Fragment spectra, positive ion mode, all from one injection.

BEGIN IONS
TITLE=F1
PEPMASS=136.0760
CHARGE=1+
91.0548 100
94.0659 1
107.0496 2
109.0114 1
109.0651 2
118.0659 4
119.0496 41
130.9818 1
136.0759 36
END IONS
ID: The ion is C8H10NO+. May be an in-source fragment. Confidence 1.00. Retention time: 1.6 min.
Peaks: m/z 91.0548 C7H7+ loss of CH3NO | m/z 118.0659 C8H8N+ loss of H2O | m/z 119.0496 C8H7O+ loss of NH3 | m/z 136.0759 C8H10NO+ precursor

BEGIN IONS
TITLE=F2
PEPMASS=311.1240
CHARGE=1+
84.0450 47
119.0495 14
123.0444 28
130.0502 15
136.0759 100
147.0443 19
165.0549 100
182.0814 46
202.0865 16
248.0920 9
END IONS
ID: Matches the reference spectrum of Glutamyltyrosine. Formula C14H18N2O6, ion [M+H]+, structure NC(CCC(=O)NC(Cc1ccc(O)cc1)C(=O)O)C(=O)O. Belongs to Organic acids and derivatives / Carboxylic acids and derivatives. Retention time: 1.7 min.
Peaks: m/z 84.0450 C4H6NO+ | m/z 119.0495 C8H7O+ | m/z 123.0444 C7H7O2+ | m/z 130.0502 C5H8NO3+ (piece *C(=O)CCC(N)C(=O)O) | m/z 136.0759 C8H10NO+ tyrosine immonium | m/z 147.0443 C9H7O2+ | m/z 165.0549 C9H9O3+ (piece *C(Cc1ccc(O)cc1)C(=O)O) | m/z 182.0814 C9H12NO3+ (piece *NC(Cc1ccc(O)cc1)C(=O)O) | m/z 202.0865 C12H12NO2+ | m/z 248.0920 C13H14NO4+ loss of CH5NO2

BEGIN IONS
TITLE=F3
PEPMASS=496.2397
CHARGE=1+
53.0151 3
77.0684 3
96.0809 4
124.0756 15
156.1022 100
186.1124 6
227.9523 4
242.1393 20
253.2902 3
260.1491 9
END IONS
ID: Tentative composition C21H38NO12+. Likely class: Organooxygen compounds. Confidence 0.73. Retention time: 1.6 min.
Peaks: m/z 96.0809 C6H10N+ | m/z 124.0756 C7H10NO+ | m/z 156.1022 C8H14NO2+ | m/z 186.1124 C9H16NO3+ | m/z 242.1393 C12H20NO4+ | m/z 260.1491 C12H22NO5+

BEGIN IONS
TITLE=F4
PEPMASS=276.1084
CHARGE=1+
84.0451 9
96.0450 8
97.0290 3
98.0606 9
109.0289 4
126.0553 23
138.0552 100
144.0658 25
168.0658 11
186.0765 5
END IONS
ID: The ion is C11H18NO7+. Likely class: Organooxygen compounds. Confidence 1.00. Retention time: 1.6 min.
Peaks: m/z 84.0451 C4H6NO+ | m/z 96.0450 C5H6NO+ | m/z 98.0606 C5H8NO+ | m/z 126.0553 C6H8NO2+ | m/z 138.0552 C7H8NO2+ | m/z 144.0658 C6H10NO3+ | m/z 168.0658 C8H10NO3+ | m/z 186.0765 C8H12NO4+ loss of C3H6O3

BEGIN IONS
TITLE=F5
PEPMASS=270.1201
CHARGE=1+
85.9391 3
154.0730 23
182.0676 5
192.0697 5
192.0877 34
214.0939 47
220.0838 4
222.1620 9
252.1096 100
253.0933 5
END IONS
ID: Likely formula C10H15N5O4 ([M+H]+, ion C10H16N5O4+). Confidence 0.94. Retention time: 1.6 min.
Peaks: m/z 154.0730 C5H8N5O+ | m/z 182.0676 C6H8N5O2+ loss of C4H8O2 | m/z 192.0877 C8H10N5O+ loss of C2H6O3 | m/z 214.0939 C7H12N5O3+ loss of C3H4O | m/z 252.1096 C10H14N5O3+ loss of H2O | m/z 253.0933 C10H13N4O4+ loss of NH3

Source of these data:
Species: Synechococcus elongatus
Instrument: Q Exactive HF
Genotype: cutA knockout
Treatment: CutA protein flow injection
Extract: 20% methanol
Dataset: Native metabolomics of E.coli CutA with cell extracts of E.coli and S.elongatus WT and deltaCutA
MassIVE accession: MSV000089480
